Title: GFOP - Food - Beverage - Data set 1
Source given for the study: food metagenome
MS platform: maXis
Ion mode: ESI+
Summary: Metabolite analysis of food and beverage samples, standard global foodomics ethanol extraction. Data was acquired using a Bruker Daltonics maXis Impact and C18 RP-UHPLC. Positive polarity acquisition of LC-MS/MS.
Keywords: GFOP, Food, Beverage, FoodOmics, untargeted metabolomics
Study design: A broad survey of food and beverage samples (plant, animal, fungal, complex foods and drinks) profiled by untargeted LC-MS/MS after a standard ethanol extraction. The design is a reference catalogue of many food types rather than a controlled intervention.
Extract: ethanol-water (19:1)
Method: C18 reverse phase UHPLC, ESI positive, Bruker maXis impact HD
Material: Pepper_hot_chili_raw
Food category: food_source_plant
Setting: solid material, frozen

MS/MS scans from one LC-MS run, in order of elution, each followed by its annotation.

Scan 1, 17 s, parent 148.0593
82.0652 | 31.3
84.0446 | 100.0 (C4H6NO+ (CH2O2 + H2O lost))
85.0466 | 4.6
87.0437 | 4.0 (C4H7O2+ (CH3NO2 lost))
100.0753 | 22.3
102.0543 | 7.6 (C4H8NO2+ (CH2O2 lost))
What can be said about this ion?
Ion formula C5H10NO4+; adduct and structure open. Likely class: Carboxylic acids and derivatives.

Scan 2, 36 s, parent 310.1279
84.0445 | 18.9 (C4H6NO+)
91.0533 | 8.1 (C7H7+)
119.0479 | 21.1 (C8H7O+)
123.0429 | 40.6 (C7H7O2+)
130.0491 | 5.6 (C5H8NO3+)
132.0795 | 8.2 (C9H10N+)
136.0749 | 100.0 (C8H10NO+)
137.0801 | 6.5
147.0435 | 22.9 (C9H7O2+)
165.0538 | 53.6 (C9H9O3+)
166.0570 | 7.3
182.0804 | 6.8 (C9H12NO3+)
202.0877 | 19.6
248.0900 | 8.4 (C13H14NO4+ (C2H6O2 lost))
264.1237 | 5.6 (C14H18NO4+ (CH2O2 lost))
Best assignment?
Ion C15H20NO6+, likely [M+H]+ of C15H19NO6; structure open. Likely class: Carboxylic acids and derivatives.
Chance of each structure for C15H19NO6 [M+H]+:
- 0.07 CC(CCC(=O)NC(Cc1ccc(O)cc1)C(=O)O)C(=O)O (in silico)
- 0.07 O=C(O)CCCCC(=O)NC(Cc1ccc(O)cc1)C(=O)O (in silico)
- 0.86 none of these

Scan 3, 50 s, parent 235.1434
91.0529 | 9.5 (C7H7+)
119.0490 | 46.0 (C8H7O+)
120.0497 | 4.6
147.0429 | 100.0 (C9H7O2+ (C4H12N2 lost))
148.0457 | 10.6
163.0404 | 9.7
Identity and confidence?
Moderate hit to Coumaroyl putrescin, NCCCCNC(=O)C=Cc1ccc(O)cc1; C13H18N2O2 as [M+H]+. The formula is firmer than the structure. Compound class: Phenylpropanoids and polyketides / Cinnamic acids and derivatives.
